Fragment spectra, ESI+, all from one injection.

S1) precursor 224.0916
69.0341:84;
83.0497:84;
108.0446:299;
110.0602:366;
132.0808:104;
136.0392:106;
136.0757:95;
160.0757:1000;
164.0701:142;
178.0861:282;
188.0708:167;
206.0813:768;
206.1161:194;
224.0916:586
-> Ion C11H14NO4+, likely [M+H]+ of C11H13NO4; structure open. Confidence 0.71. RT = 0.5 min.
Peak assignments: 224.0916: C11H14NO4+ (precursor); 206.0813: C11H12NO3+; 188.0708: C11H10NO2+; 178.0861: C10H12NO2+; 164.0701: C9H10NO2+; 160.0757: C10H10NO+; 136.0757: C8H10NO+; 136.0392: C7H6NO2+; 132.0808: C9H10N+; 110.0602: C6H8NO+; 108.0446: C6H6NO+; 83.0497: C5H7O+; 69.0341: C4H5O+

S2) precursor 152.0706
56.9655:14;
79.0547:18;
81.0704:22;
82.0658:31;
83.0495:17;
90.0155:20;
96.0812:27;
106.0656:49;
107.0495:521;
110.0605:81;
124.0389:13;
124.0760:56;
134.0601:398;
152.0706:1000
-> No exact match. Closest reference: 3,4-dihydroxyphenylglycol, OCC(O)c1ccc(O)c(O)c1 ([M+H-H2O]+ 153.0546), shifted by -0.9840 (+HN -O). That gives C8H10NO2+. Reads as O replaced by NH (such as acid to amide). The link is tentative. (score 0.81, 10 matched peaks). RT = 0.5 min.
Peak assignments: 152.0706: C8H10NO2+ (precursor); 134.0601: C8H8NO+; 124.0760: C7H10NO+; 110.0605: C6H8NO+; 107.0495: C7H7O+; 106.0656: C7H8N+; 96.0812: C6H10N+; 83.0495: C5H7O+; 82.0658: C5H8N+; 81.0704: C6H9+; 79.0547: C6H7+

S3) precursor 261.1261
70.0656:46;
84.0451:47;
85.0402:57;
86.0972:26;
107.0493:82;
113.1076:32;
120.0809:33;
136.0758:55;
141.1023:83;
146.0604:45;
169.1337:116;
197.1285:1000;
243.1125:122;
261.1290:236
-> Ion C11H21N2O3S+, likely [M+H]+ of C11H20N2O3S; structure open. Confidence 0.95. RT = 0.5 min.
Peak assignments: 261.1290: C11H21N2O3S+ (precursor); 197.1285: C10H17N2O2+; 169.1337: C9H17N2O+; 146.0604: C9H8NO+; 141.1023: C7H13N2O+; 136.0758: C8H10NO+; 107.0493: C7H7O+; 85.0402: C3H5N2O+; 84.0451: C4H6NO+; 70.0656: C4H8N+

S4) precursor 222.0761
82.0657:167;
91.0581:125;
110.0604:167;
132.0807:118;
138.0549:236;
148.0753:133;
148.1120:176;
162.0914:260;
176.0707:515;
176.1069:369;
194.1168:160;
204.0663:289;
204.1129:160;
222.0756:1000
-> The ion is C11H12NO4+. Confidence 1.00. RT = 0.5 min.
Peak assignments: 222.0756: C11H12NO4+ (precursor); 204.0663: C11H10NO3+; 176.0707: C10H10NO2+; 148.0753: C9H10NO+; 138.0549: C7H8NO2+; 132.0807: C9H10N+; 110.0604: C6H8NO+; 82.0657: C5H8N+

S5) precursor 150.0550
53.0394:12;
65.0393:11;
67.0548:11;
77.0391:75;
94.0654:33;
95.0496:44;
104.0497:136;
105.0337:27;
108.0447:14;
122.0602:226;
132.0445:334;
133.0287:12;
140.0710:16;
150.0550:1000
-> The ion is C8H8NO2+. Confidence 1.00. RT = 0.6 min.
Peak assignments: 150.0550: C8H8NO2+ (precursor); 132.0445: C8H6NO+; 122.0602: C7H8NO+; 108.0447: C6H6NO+; 105.0337: C7H5O+; 104.0497: C7H6N+; 95.0496: C6H7O+; 94.0654: C6H8N+; 77.0391: C6H5+

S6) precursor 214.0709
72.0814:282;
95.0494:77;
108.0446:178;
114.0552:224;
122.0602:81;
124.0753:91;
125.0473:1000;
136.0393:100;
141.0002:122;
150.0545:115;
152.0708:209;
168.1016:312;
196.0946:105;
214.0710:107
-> Ion C9H12NO5+, likely [M+H]+ of C9H11NO5; structure open. Likely class: Carboxylic acids and derivatives. Confidence 0.96. RT = 0.6 min.
Peak assignments: 214.0710: C9H12NO5+ (precursor); 152.0708: C8H10NO2+; 150.0545: C8H8NO2+; 136.0393: C7H6NO2+; 125.0473: C6H7NO2+•; 124.0753: C7H10NO+; 122.0602: C7H8NO+; 114.0552: C5H8NO2+; 108.0446: C6H6NO+; 95.0494: C6H7O+
Candidates for C9H11NO5 [M+H]+, with the chance of each: 2-(3,4-dihydroxyanilino)-3-hydroxypropanoic acid, O=C(O)C(CO)Nc1ccc(O)c(O)c1 (in silico): 0.13; none of these: 0.87

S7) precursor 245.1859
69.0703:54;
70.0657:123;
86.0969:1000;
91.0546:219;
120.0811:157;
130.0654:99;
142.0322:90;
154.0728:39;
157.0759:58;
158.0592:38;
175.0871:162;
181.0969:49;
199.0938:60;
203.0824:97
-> Ion C12H25N2O3+, likely [M+H]+ of C12H24N2O3; structure open. Confidence 0.94. RT = 0.6 min.
Peak assignments: 130.0654: C9H8N+; 120.0811: C8H10N+; 91.0546: C7H7+; 86.0969: C5H12N+; 70.0657: C4H8N+; 69.0703: C5H9+
Candidates for C12H24N2O3 [M+H]+, with the chance of each: Leucylleucine, CC(C)CC(N)C(=O)NC(CC(C)C)C(=O)O: 0.30; H-Leu-Ile-OH, CCC(C)C(NC(=O)C(N)CC(C)C)C(=O)O: 0.05; Isoleucylisoleucine, CCC(C)C(N)C(=O)NC(C(=O)O)C(C)CC: 0.03; H-Ile-Leu-OH, CCC(C)C(N)C(=O)NC(CC(C)C)C(=O)O: 0.03; none of these: 0.59

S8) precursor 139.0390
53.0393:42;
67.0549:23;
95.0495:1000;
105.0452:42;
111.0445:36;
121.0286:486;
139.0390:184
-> The ion is C7H7O3+. Likely class: Benzene and substituted derivatives. Confidence 1.00. RT = 0.9 min.
Peak assignments: 139.0390: C7H7O3+ (precursor); 121.0286: C7H5O2+; 95.0495: C6H7O+; 53.0393: C4H5+

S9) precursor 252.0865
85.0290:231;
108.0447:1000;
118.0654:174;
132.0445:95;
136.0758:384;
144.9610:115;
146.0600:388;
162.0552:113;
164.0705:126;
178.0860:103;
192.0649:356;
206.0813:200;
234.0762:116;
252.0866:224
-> Ion C12H14NO5+, likely [M+H]+ of C12H13NO5; structure open. Confidence 0.81. RT = 1.0 min.
Peak assignments: 252.0866: C12H14NO5+ (precursor); 234.0762: C12H12NO4+; 206.0813: C11H12NO3+; 192.0649: C10H10NO3+; 178.0860: C10H12NO2+; 164.0705: C9H10NO2+; 162.0552: C9H8NO2+; 146.0600: C9H8NO+; 136.0758: C8H10NO+; 132.0445: C8H6NO+; 118.0654: C8H8N+; 108.0447: C6H6NO+; 85.0290: C4H5O2+

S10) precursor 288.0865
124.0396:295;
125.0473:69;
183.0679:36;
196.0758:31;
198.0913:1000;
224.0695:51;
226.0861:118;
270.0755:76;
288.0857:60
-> Ion C15H14NO5+, likely [M+H]+ of C15H13NO5; structure open. Confidence 0.88. RT = 1.0 min.
Peak assignments: 288.0857: C15H14NO5+ (precursor); 226.0861: C14H12NO2+; 198.0913: C13H12NO+; 124.0396: C6H6NO2+

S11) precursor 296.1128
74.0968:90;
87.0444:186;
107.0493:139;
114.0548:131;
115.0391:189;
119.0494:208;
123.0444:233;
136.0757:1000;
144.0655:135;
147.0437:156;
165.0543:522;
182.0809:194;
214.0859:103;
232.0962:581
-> Ion C14H18NO6+, likely [M+H]+ of C14H17NO6; structure open. Likely class: Carboxylic acids and derivatives. Confidence 0.98. RT = 1.0 min.
Peak assignments: 214.0859: C13H12NO2+; 182.0809: C9H12NO3+; 165.0543: C9H9O3+; 147.0437: C9H7O2+; 144.0655: C6H10NO3+; 136.0757: C8H10NO+; 123.0444: C7H7O2+; 119.0494: C8H7O+; 115.0391: C5H7O3+; 114.0548: C5H8NO2+; 107.0493: C7H7O+; 87.0444: C4H7O2+; 74.0968: C4H12N+
Candidates for C14H17NO6 [M+H]+, with the chance of each: CC(CC(=O)O)C(=O)NC(Cc1ccc(O)cc1)C(=O)O: 0.18; O=C(O)CCCC(=O)NC(Cc1ccc(O)cc1)C(=O)O (in silico): 0.12; none of these: 0.70

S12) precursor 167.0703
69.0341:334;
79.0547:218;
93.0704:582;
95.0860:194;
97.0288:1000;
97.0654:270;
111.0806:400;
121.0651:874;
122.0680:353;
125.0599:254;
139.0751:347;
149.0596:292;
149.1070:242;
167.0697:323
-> The ion is C9H11O3+. Confidence 1.00. RT = 1.0 min.
Peak assignments: 167.0697: C9H11O3+ (precursor); 149.0596: C9H9O2+; 139.0751: C8H11O2+; 125.0599: C7H9O2+; 121.0651: C8H9O+; 111.0806: C7H11O+; 97.0654: C6H9O+; 97.0288: C5H5O2+; 95.0860: C7H11+; 93.0704: C7H9+; 79.0547: C6H7+; 69.0341: C4H5O+

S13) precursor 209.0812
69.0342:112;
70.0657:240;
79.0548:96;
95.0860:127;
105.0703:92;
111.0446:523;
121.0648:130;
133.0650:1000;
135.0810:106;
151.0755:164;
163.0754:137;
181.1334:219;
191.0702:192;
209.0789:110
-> Level 4: C11H13O4+. RT = 1.1 min.
Peak assignments: 209.0789: C11H13O4+ (precursor); 191.0702: C11H11O3+; 163.0754: C10H11O2+; 151.0755: C9H11O2+; 135.0810: C9H11O+; 133.0650: C9H9O+; 121.0648: C8H9O+; 111.0446: C6H7O2+; 105.0703: C8H9+; 95.0860: C7H11+; 79.0548: C6H7+; 69.0342: C4H5O+

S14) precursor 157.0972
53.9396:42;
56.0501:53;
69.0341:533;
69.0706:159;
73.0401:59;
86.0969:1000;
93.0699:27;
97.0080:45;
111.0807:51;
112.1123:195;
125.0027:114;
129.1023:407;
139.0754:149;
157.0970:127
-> The ion is C7H13N2O2+. Confidence 1.00. RT = 1.2 min.
Peak assignments: 157.0970: C7H13N2O2+ (precursor); 129.1023: C6H13N2O+; 86.0969: C5H12N+; 73.0401: C2H5N2O+; 69.0706: C5H9+; 69.0341: C4H5O+; 56.0501: C3H6N+

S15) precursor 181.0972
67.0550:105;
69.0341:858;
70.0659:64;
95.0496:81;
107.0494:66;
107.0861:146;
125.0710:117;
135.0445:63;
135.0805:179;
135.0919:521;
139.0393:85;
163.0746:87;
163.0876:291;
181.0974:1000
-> The ion is C9H13N2O2+. Possibly formed in the source. Confidence 0.98. RT = 1.4 min.
Peak assignments: 181.0974: C9H13N2O2+ (precursor); 163.0876: C9H11N2O+; 135.0919: C8H11N2+; 135.0445: C8H7O2+; 125.0710: C6H9N2O+; 107.0861: C8H11+; 107.0494: C7H7O+; 95.0496: C6H7O+; 70.0659: C4H8N+; 69.0341: C4H5O+; 67.0550: C5H7+

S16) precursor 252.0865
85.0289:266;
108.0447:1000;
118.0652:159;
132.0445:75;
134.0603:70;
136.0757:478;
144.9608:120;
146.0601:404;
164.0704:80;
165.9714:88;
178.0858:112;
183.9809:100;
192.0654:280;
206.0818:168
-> Ion C12H14NO5+, likely [M+H]+ of C12H13NO5; structure open. Confidence 0.82. RT = 1.5 min.
Peak assignments: 206.0818: C11H12NO3+; 192.0654: C10H10NO3+; 178.0858: C10H12NO2+; 164.0704: C9H10NO2+; 146.0601: C9H8NO+; 136.0757: C8H10NO+; 134.0603: C8H8NO+; 132.0445: C8H6NO+; 118.0652: C8H8N+; 108.0447: C6H6NO+; 85.0289: C4H5O2+

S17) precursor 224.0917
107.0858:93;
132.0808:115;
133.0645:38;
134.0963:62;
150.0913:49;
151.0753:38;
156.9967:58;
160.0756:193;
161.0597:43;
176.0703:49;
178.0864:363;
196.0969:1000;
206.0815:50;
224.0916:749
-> Ion C11H14NO4+, likely [M+H]+ of C11H13NO4; structure open. Confidence 0.85. RT = 1.5 min.
Peak assignments: 224.0916: C11H14NO4+ (precursor); 206.0815: C11H12NO3+; 196.0969: C10H14NO3+; 178.0864: C10H12NO2+; 176.0703: C10H10NO2+; 161.0597: C10H9O2+; 160.0756: C10H10NO+; 150.0913: C9H12NO+; 134.0963: C9H12N+; 132.0808: C9H10N+; 107.0858: C8H11+

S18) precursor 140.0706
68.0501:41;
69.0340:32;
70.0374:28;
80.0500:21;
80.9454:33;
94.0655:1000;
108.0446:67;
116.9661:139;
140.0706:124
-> The ion is C7H10NO2+. Confidence 1.00. RT = 1.6 min.
Peak assignments: 140.0706: C7H10NO2+ (precursor); 108.0446: C6H6NO+; 94.0655: C6H8N+; 68.0501: C4H6N+

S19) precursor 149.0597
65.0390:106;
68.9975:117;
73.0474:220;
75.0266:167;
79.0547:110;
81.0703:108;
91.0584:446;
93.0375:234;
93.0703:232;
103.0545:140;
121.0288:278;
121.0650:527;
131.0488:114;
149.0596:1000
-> The ion is C9H9O2+. Confidence 0.99. RT = 1.6 min.
Peak assignments: 149.0596: C9H9O2+ (precursor); 131.0488: C9H7O+; 121.0650: C8H9O+; 121.0288: C7H5O2+; 103.0545: C8H7+; 93.0703: C7H9+; 79.0547: C6H7+; 68.9975: C3HO2+; 65.0390: C5H5+
Candidates for C9H8O2 [M+H]+, with the chance of each: 4-Chromanone, O=C1CCOc2ccccc21: 0.26; 3H-1,2-benzodioxepine, C1=Cc2ccccc2OOC1: 0.03; none of these: 0.71

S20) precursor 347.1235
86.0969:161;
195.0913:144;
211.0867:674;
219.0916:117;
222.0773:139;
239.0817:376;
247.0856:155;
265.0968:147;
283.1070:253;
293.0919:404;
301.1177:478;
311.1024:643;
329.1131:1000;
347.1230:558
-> Ion C17H19N2O6+, likely [M+H]+ of C17H18N2O6; structure open. Confidence 0.97. RT = 1.6 min.
Peak assignments: 347.1230: C17H19N2O6+ (precursor); 329.1131: C17H17N2O5+; 311.1024: C17H15N2O4+; 293.0919: C17H13N2O3+; 265.0968: C16H13N2O2+; 239.0817: C14H11N2O2+; 222.0773: C11H12NO4+; 219.0916: C15H11N2+; 211.0867: C13H11N2O+; 195.0913: C13H11N2+; 86.0969: C5H12N+
Candidates for C17H18N2O6 [M+H]+, with the chance of each: O=C(O)c1cc2c([nH]c3ccccc32)c(C(O)CC(O)C(O)CO)n1 (in silico): 0.13; O=C(O)C(O)CC(O)C(O)C(O)c1nccc2c1[nH]c1ccccc12 (in silico): 0.04; none of these: 0.83

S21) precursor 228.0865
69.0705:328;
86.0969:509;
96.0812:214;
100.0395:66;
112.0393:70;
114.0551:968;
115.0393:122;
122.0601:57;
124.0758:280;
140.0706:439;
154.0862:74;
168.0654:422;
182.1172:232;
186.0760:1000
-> Ion C10H14NO5+, likely [M+H]+ of C10H13NO5; structure open. Confidence 0.73. RT = 1.7 min.
Peak assignments: 186.0760: C8H12NO4+; 168.0654: C8H10NO3+; 154.0862: C8H12NO2+; 140.0706: C7H10NO2+; 124.0758: C7H10NO+; 122.0601: C7H8NO+; 115.0393: C5H7O3+; 114.0551: C5H8NO2+; 112.0393: C5H6NO2+; 100.0395: C4H6NO2+; 96.0812: C6H10N+; 69.0705: C5H9+

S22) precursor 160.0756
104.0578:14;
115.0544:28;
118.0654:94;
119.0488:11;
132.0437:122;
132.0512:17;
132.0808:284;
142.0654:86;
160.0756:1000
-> The ion is C10H10NO+. Confidence 1.00. RT = 1.7 min.
Peak assignments: 160.0756: C10H10NO+ (precursor); 142.0654: C10H8N+; 132.0808: C9H10N+; 132.0437: C8H6NO+; 118.0654: C8H8N+; 115.0544: C9H7+

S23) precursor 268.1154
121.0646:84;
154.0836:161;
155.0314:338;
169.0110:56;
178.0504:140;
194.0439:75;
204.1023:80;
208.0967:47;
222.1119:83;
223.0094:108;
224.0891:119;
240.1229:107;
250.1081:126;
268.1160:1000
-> Ion C11H19NNaO5+, likely [M+Na]+ of C11H19NO5; structure open. Confidence 0.95. RT = 1.7 min.
Peak assignments: 268.1160: C11H19NNaO5+ (precursor); 224.0891: C9H15NNaO4+; 208.0967: C11H14NO3+; 169.0110: C5H6NaO5+; 155.0314: C5H8NaO4+; 154.0836: C6H13NNaO2+; 121.0646: C8H9O+

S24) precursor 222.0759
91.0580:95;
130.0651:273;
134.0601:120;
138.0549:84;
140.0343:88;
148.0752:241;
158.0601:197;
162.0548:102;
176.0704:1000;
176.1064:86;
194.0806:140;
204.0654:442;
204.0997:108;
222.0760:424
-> Ion C11H12NO4+, likely [M+H]+ of C11H11NO4; structure open. Confidence 0.84. RT = 1.7 min.
Peak assignments: 222.0760: C11H12NO4+ (precursor); 204.0654: C11H10NO3+; 194.0806: C10H12NO3+; 176.0704: C10H10NO2+; 162.0548: C9H8NO2+; 158.0601: C10H8NO+; 148.0752: C9H10NO+; 140.0343: C6H6NO3+; 138.0549: C7H8NO2+; 134.0601: C8H8NO+; 130.0651: C9H8N+

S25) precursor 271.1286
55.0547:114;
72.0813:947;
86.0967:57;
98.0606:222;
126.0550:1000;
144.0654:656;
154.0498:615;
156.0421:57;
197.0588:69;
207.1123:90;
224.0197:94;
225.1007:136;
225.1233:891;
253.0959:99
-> Ion C12H19N2O5+, likely [M+H]+ of C12H18N2O5; structure open. Confidence 0.96. RT = 1.7 min.
Peak assignments: 225.1233: C11H17N2O3+; 225.1007: C11H15NO4+•; 207.1123: C11H15N2O2+; 154.0498: C7H8NO3+; 144.0654: C6H10NO3+; 126.0550: C6H8NO2+; 98.0606: C5H8NO+; 86.0967: C5H12N+; 72.0813: C4H10N+; 55.0547: C4H7+

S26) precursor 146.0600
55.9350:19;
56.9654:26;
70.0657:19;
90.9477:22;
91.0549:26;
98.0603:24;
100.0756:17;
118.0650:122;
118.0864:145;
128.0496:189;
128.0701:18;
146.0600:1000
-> The ion is C9H8NO+. Confidence 1.00. RT = 1.7 min.
Peak assignments: 146.0600: C9H8NO+ (precursor); 128.0496: C9H6N+; 118.0650: C8H8N+; 91.0549: C7H7+

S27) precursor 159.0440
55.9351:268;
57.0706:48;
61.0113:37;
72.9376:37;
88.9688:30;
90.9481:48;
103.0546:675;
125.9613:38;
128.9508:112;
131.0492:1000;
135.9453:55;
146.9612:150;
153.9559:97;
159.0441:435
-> The ion is C10H7O2+. Confidence 1.00. RT = 1.7 min.
Peak assignments: 159.0441: C10H7O2+ (precursor); 131.0492: C9H7O+; 103.0546: C8H7+
Candidates for C10H6O2 [M+H]+, with the chance of each: 1,2-Naphthoquinone, O=C1C=Cc2ccccc2C1=O: 0.21; 1,4-Naphthoquinone, O=C1C=CC(=O)c2ccccc21: 0.07; 3-methylideneindene-1,2-dione, C=C1C(=O)C(=O)c2ccccc21: 0.05; none of these: 0.67

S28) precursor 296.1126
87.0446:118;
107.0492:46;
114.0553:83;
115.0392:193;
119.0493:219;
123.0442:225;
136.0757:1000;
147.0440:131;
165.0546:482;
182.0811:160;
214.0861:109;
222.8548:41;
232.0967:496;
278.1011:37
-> Ion C14H18NO6+, likely [M+H]+ of C14H17NO6; structure open. Likely class: Carboxylic acids and derivatives. Confidence 0.99. RT = 1.7 min.
Peak assignments: 232.0967: C13H14NO3+; 214.0861: C13H12NO2+; 182.0811: C9H12NO3+; 165.0546: C9H9O3+; 147.0440: C9H7O2+; 136.0757: C8H10NO+; 123.0442: C7H7O2+; 119.0493: C8H7O+; 115.0392: C5H7O3+; 114.0553: C5H8NO2+; 107.0492: C7H7O+; 87.0446: C4H7O2+
Candidates for C14H17NO6 [M+H]+, with the chance of each: CC(CC(=O)O)C(=O)NC(Cc1ccc(O)cc1)C(=O)O: 0.18; O=C(O)CCCC(=O)NC(Cc1ccc(O)cc1)C(=O)O (in silico): 0.12; none of these: 0.70

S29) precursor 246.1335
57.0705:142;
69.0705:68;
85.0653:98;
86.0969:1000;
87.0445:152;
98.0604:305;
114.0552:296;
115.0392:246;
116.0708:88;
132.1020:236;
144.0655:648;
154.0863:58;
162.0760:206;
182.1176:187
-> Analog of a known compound (CCC=CC(=O)NC(CC(C)C)C(=O)O); mass difference +31.9898, +O2. Likely C11H19NO5, observed as [M+H]+. The formula is firmer than the structure. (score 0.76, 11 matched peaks). RT = 1.8 min.
Peak assignments: 162.0760: C6H12NO4+; 144.0655: C6H10NO3+; 132.1020: C6H14NO2+; 115.0392: C5H7O3+; 98.0604: C5H8NO+; 87.0445: C4H7O2+; 86.0969: C5H12N+; 85.0653: C5H9O+; 69.0705: C5H9+; 57.0705: C4H9+

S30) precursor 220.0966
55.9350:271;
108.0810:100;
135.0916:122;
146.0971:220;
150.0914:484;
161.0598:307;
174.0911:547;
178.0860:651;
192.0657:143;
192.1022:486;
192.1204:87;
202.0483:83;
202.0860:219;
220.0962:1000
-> The ion is C12H14NO3+. Confidence 0.99. RT = 1.8 min.
Peak assignments: 220.0962: C12H14NO3+ (precursor); 202.0860: C12H12NO2+; 192.1022: C11H14NO2+; 192.0657: C10H10NO3+; 178.0860: C10H12NO2+; 174.0911: C11H12NO+; 161.0598: C10H9O2+; 150.0914: C9H12NO+; 146.0971: C10H12N+; 108.0810: C7H10N+

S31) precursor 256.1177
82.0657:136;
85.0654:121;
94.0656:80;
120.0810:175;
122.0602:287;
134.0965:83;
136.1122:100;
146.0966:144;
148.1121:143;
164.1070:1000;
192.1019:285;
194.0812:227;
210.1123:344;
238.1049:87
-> Ion C12H18NO5+, likely [M+H]+ of C12H17NO5; structure open. Confidence 0.97. RT = 1.8 min.
Peak assignments: 210.1123: C11H16NO3+; 194.0812: C10H12NO3+; 192.1019: C11H14NO2+; 164.1070: C10H14NO+; 148.1121: C10H14N+; 146.0966: C10H12N+; 136.1122: C9H14N+; 134.0965: C9H12N+; 122.0602: C7H8NO+; 120.0810: C8H10N+; 94.0656: C6H8N+; 85.0654: C5H9O+; 82.0657: C5H8N+
Candidates for C12H17NO5 [M+H]+, with the chance of each: O=Cc1ccc(CO)n1CCCCC(O)C(=O)O (in silico): 0.15; none of these: 0.85

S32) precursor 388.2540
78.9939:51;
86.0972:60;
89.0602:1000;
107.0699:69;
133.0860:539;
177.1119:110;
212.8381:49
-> C16H34O9, seen as [M+NH4]+; assigned to Octaethylene glycol, OCCOCCOCCOCCOCCOCCOCCOCCO. Confidence 0.91. RT = 1.8 min.
Peak assignments: 177.1119: C8H17O4+; 133.0860: C6H13O3+; 107.0699: C4H11O3+; 89.0602: C4H9O2+
Candidates for C16H34O9 [M+NH4]+, with the chance of each: Octaethylene glycol, OCCOCCOCCOCCOCCOCCOCCOCCO: 0.91; none of these: 0.09

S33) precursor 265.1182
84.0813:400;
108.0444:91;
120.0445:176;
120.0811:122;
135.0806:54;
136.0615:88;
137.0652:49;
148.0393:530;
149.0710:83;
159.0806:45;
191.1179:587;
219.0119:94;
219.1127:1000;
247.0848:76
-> Ion C13H17N2O4+, likely [M+H]+ of C13H16N2O4; structure open. Likely class: Carboxylic acids and derivatives. Confidence 0.73. RT = 1.8 min.
Peak assignments: 219.1127: C12H15N2O2+; 191.1179: C11H15N2O+; 159.0806: C11H11O+; 149.0710: C8H9N2O+; 148.0393: C8H6NO2+; 136.0615: C4H10NO4+; 135.0806: C9H11O+; 120.0811: C8H10N+; 120.0445: C7H6NO+; 108.0444: C6H6NO+; 84.0813: C5H10N+

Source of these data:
The study covers: Botrytis cinerea, Bacillus subtilis
Acquired on: Q Exactive HF
Method: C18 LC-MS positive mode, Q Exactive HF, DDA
Data set: Botrytis-Bacillus - Interaction
